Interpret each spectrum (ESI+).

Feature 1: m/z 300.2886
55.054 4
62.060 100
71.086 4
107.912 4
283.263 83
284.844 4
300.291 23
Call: NAE 16:0, C18H37NO2, [M+H]+; N-acylethanolamine by its class-specific fragments. Eluted at 13.8 min.
Peak formulas, by exact mass: 62.060 C2H8NO+; 283.263 C18H35O2+ (loss of NH3); 300.291 C18H38NO2+ (precursor)

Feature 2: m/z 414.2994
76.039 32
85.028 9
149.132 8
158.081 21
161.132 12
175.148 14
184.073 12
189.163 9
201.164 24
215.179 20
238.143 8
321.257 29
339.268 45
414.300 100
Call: Composition C26H40NO3+; not identified further. Likely class: Steroids and steroid derivatives. (p = 1.00). Eluted at 13.8 min.
Peak formulas, by exact mass: 76.039 C2H6NO2+; 85.028 C4H5O2+; 149.132 C11H17+; 158.081 C7H12NO3+; 161.132 C12H17+; 175.148 C13H19+; 189.163 C14H21+; 201.164 C15H21+; 215.179 C16H23+; 238.143 C13H20NO3+; 321.257 C24H33+ (loss of C2H7NO3); 339.268 C24H35O+ (loss of C2H5NO2); 414.300 C26H40NO3+ (precursor)

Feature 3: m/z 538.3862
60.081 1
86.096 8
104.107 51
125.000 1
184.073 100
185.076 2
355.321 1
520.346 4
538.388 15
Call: Fragments are those of a lysophosphatidylcholine. Mass fits LPC 19:0, C27H56NO7P, as [M+H]+. Eluted at 13.8 min.
Peak formulas, by exact mass: 86.096 C5H12N+; 104.107 C5H14NO+; 184.073 C5H15NO4P+; 538.388 C27H57NO7P+ (precursor)

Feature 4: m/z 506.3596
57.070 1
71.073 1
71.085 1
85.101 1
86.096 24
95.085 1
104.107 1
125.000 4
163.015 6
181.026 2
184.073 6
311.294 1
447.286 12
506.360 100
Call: Composition C26H53NO6P+; not identified further. Likely class: Glycerophospholipids. (p = 1.00). Eluted at 13.8 min.
Peak formulas, by exact mass: 86.096 C5H12N+; 125.000 C2H6O4P+; 163.015 C5H8O4P+; 181.026 C5H10O5P+; 184.073 C5H15NO4P+; 447.286 C23H44O6P+ (loss of C3H9N); 506.360 C26H53NO6P+ (precursor)

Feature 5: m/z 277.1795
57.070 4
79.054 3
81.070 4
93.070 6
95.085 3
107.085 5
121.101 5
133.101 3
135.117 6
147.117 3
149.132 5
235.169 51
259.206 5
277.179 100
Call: Composition C17H25O3+; not identified further. (p = 1.00). Eluted at 13.8 min.
Peak formulas, by exact mass: 57.070 C4H9+; 79.054 C6H7+; 81.070 C6H9+; 93.070 C7H9+; 95.085 C7H11+; 107.085 C8H11+; 121.101 C9H13+; 133.101 C10H13+; 135.117 C10H15+; 147.117 C11H15+; 149.132 C11H17+; 235.169 C15H23O2+ (loss of C2H2O); 277.179 C17H25O3+ (precursor)

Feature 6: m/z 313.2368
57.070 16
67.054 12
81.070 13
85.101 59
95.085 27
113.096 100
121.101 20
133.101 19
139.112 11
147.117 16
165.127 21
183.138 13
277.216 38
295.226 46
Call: Composition C18H33O4+; not identified further. (p = 0.99). Eluted at 13.9 min.
Structure candidates for C18H32O4 [M+H]+, most likely first: 10,12-dioxooctadecanoic acid, CCCCCCC(=O)CC(=O)CCCCCCCCC(=O)O, p=13%; something else, p=87%
Peak formulas, by exact mass: 57.070 C4H9+; 67.054 C5H7+; 81.070 C6H9+; 85.101 C6H13+; 95.085 C7H11+; 113.096 C7H13O+; 121.101 C9H13+; 133.101 C10H13+; 139.112 C9H15O+; 147.117 C11H15+; 165.127 C11H17O+; 183.138 C11H19O2+; 277.216 C18H29O2+ (loss of 2 H2O); 295.226 C18H31O3+ (loss of H2O)

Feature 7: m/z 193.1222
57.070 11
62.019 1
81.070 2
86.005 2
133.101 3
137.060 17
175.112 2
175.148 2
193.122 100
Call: Composition C12H17O2+; not identified further. Likely class: Benzene and substituted derivatives. (p = 1.00). Eluted at 13.9 min.
Peak formulas, by exact mass: 57.070 C4H9+; 81.070 C6H9+; 133.101 C10H13+ (loss of C2H4O2); 137.060 C8H9O2+ (loss of C4H8); 175.112 C12H15O+ (loss of H2O); 193.122 C12H17O2+ (precursor)

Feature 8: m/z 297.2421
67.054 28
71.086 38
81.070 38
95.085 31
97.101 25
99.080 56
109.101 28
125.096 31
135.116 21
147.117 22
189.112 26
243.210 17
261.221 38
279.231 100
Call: Composition C18H33O3+; not identified further. (p = 1.00). Eluted at 14.0 min.
Peak formulas, by exact mass: 67.054 C5H7+; 71.086 C5H11+; 81.070 C6H9+; 95.085 C7H11+; 97.101 C7H13+; 99.080 C6H11O+; 109.101 C8H13+; 125.096 C8H13O+; 135.116 C10H15+; 147.117 C11H15+; 243.210 C18H27+ (loss of 3 H2O); 261.221 C18H29O+ (loss of 2 H2O); 279.231 C18H31O2+ (loss of H2O)

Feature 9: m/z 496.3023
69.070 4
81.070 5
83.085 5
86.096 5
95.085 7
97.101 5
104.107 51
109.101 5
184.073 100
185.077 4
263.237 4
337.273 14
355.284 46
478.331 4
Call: Composition C23H47NO8P+; not identified further. Likely class: Glycerophospholipids. (p = 0.94). Eluted at 14.0 min.
Peak formulas, by exact mass: 81.070 C6H9+; 83.085 C6H11+; 86.096 C5H12N+; 95.085 C7H11+; 97.101 C7H13+; 104.107 C5H14NO+; 109.101 C8H13+; 184.073 C5H15NO4P+; 263.237 C18H31O+; 337.273 C21H37O3+; 355.284 C21H39O4+

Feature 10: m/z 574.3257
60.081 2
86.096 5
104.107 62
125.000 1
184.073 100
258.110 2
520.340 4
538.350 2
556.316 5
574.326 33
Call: Composition C26H54ClNO8P+; not identified further. Likely class: Glycerophospholipids. (p = 0.90). Eluted at 14.0 min.
Structure candidates for C26H54ClNO8P [M]+, most likely first: CCCCCCCCC(O)C(Cl)CCCCCCCC(=O)OC(CO)CO[P+]([O-])(O)OCC[N+](C)(C)C, p=14%; something else, p=86%
Peak formulas, by exact mass: 86.096 C5H12N+; 104.107 C5H14NO+; 556.316 C26H52ClNO7P+ (loss of H2O); 574.326 C26H54ClNO8P+ (precursor)

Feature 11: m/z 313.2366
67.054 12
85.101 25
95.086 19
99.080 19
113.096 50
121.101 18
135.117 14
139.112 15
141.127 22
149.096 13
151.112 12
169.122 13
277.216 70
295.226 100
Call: Composition C18H33O4+; not identified further. (p = 0.99). Eluted at 14.2 min.
Structure candidates for C18H32O4 [M+H]+, most likely first: 10,12-dioxooctadecanoic acid, CCCCCCC(=O)CC(=O)CCCCCCCCC(=O)O, p=13%; something else, p=87%
Peak formulas, by exact mass: 67.054 C5H7+; 85.101 C6H13+; 95.086 C7H11+; 99.080 C6H11O+; 113.096 C7H13O+; 121.101 C9H13+; 135.117 C10H15+; 139.112 C9H15O+; 141.127 C9H17O+; 149.096 C10H13O+; 151.112 C10H15O+; 169.122 C10H17O2+; 277.216 C18H29O2+ (loss of 2 H2O); 295.226 C18H31O3+ (loss of H2O)

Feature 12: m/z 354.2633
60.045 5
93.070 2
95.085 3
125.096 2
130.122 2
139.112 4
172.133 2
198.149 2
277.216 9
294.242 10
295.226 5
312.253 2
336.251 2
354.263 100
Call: Composition C20H36NO4+; not identified further. (p = 0.97). Eluted at 14.2 min.
Peak formulas, by exact mass: 60.045 C2H6NO+; 93.070 C7H9+; 95.085 C7H11+; 125.096 C8H13O+; 130.122 C7H16NO+; 139.112 C9H15O+; 172.133 C9H18NO2+; 198.149 C11H20NO2+; 277.216 C18H29O2+ (loss of C2H7NO2); 294.242 C18H32NO2+ (loss of C2H4O2); 295.226 C18H31O3+ (loss of C2H5NO); 312.253 C18H34NO3+ (loss of C2H2O); 354.263 C20H36NO4+ (precursor)

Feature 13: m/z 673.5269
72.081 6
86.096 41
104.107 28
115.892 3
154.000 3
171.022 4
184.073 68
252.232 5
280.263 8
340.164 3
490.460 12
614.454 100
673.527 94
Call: [M+H]+ of SM 32:2;O2, C37H73N2O6P. (p = 0.93). Eluted at 14.3 min.
Peak formulas, by exact mass: 72.081 C4H10N+; 86.096 C5H12N+; 104.107 C5H14NO+; 184.073 C5H15NO4P+; 252.232 C16H30NO+; 280.263 C18H34NO+; 614.454 C34H65NO6P+ (loss of C3H9N); 673.527 C37H74N2O6P+ (precursor)

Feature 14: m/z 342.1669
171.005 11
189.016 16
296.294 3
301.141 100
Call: Composition C18H25NNaO4+; not identified further. Another ion of the same compound would help confirm this. (p = 0.93). Eluted at 14.3 min.
Peak formulas, by exact mass: 189.016 C8H6NaO4+; 301.141 C16H22NaO4+ (loss of C2H3N)

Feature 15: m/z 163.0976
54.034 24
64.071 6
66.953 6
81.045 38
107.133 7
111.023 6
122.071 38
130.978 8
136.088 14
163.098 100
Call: Composition C8H11N4+; not identified further. (p = 1.00). Eluted at 14.3 min.
Peak formulas, by exact mass: 54.034 C3H4N+; 81.045 C4H5N2+ (loss of C4H6N2); 122.071 C6H8N3+ (loss of C2H3N); 136.088 C7H10N3+ (loss of HCN); 163.098 C8H11N4+ (precursor)

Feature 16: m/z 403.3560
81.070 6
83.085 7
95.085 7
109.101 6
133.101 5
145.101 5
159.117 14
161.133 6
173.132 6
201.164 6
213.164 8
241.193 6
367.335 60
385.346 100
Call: Ion C27H47O2+, likely [M+H]+ of C27H46O2; structure open. Likely class: Steroids and steroid derivatives. (p = 0.82). Eluted at 14.4 min.
Structure candidates for C27H46O2 [M+H]+, most likely first: CC(C)CCCC(C)C1CCC2C3CC4OC45CC(O)CCC5(C)C3CCC12C, p=16%; 4beta-hydroxy-cholesterol (LMST01010014), CC(C)CCCC(C)C1CCC2C3CC=C4C(O)C(O)CCC4(C)C3CCC12C, p=12%; 5Alpha-Cholestan-3Beta-Ol-6-One, CC(C)CCCC(C)C1CCC2C3CC(=O)C4CC(O)CCC4(C)C3CCC12C, p=7%; CC(C)CCCC(C)C1CC(O)C2C3=C(CCC12C)C1(C)CCC(O)CC1CC3, p=5%; CC(C)CCCC(C)C1CCC2C3CC(=O)C4CCC(O)CC4(C)C3CCC12C, p=3%; something else, p=57%
Peak formulas, by exact mass: 81.070 C6H9+; 83.085 C6H11+; 95.085 C7H11+; 109.101 C8H13+; 133.101 C10H13+; 145.101 C11H13+; 159.117 C12H15+; 161.133 C12H17+; 173.132 C13H17+; 201.164 C15H21+; 213.164 C16H21+; 367.335 C27H43+ (loss of 2 H2O); 385.346 C27H45O+ (loss of H2O)

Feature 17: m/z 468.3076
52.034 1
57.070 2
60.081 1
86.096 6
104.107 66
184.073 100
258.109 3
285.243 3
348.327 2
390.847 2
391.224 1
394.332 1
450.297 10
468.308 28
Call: lysophosphatidylcholine; LPC 14:0; C22H46NO7P; [M+H]+. Branching and the place of the chain on the backbone are not determined. Eluted at 14.5 min.
Peak formulas, by exact mass: 86.096 C5H12N+; 104.107 C5H14NO+; 184.073 C5H15NO4P+; 450.297 C22H45NO6P+ (loss of H2O); 468.308 C22H47NO7P+ (precursor)

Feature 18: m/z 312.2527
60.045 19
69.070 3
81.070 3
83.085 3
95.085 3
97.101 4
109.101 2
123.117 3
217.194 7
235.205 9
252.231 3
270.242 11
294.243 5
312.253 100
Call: Composition C18H34NO3+; not identified further. (p = 0.99). Eluted at 14.6 min.
Peak formulas, by exact mass: 60.045 C2H6NO+; 69.070 C5H9+; 81.070 C6H9+; 83.085 C6H11+; 95.085 C7H11+; 97.101 C7H13+; 109.101 C8H13+; 123.117 C9H15+; 217.194 C16H25+ (loss of C2H9NO3); 235.205 C16H27O+ (loss of C2H7NO2); 270.242 C16H32NO2+ (loss of C2H2O); 294.243 C18H32NO2+ (loss of H2O); 312.253 C18H34NO3+ (precursor)

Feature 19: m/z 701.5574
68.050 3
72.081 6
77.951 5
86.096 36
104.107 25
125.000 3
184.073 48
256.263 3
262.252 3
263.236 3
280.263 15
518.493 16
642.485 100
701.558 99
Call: [M+H]+ of SM 34:2;O2, C39H77N2O6P. (p = 0.90). Eluted at 14.7 min.
Peak formulas, by exact mass: 72.081 C4H10N+; 86.096 C5H12N+; 104.107 C5H14NO+; 184.073 C5H15NO4P+; 280.263 C18H34NO+; 518.493 C34H64NO2+; 642.485 C36H69NO6P+ (loss of C3H9N); 701.558 C39H78N2O6P+ (precursor)

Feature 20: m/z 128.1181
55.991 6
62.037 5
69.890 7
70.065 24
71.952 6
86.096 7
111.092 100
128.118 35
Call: Ion C6H14N3+, likely [M+H]+ of C6H13N3; structure open. (p = 0.90). Eluted at 14.8 min.
Peak formulas, by exact mass: 70.065 C4H8N+ (loss of C2H6N2); 86.096 C5H12N+ (loss of CH2N2); 111.092 C6H11N2+ (loss of NH3); 128.118 C6H14N3+ (precursor)

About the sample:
Organism or sample type: Homo sapiens
This injection: material: plasma; method: LC-MS/MS positive, data-dependent MS2 setting IE0
Study: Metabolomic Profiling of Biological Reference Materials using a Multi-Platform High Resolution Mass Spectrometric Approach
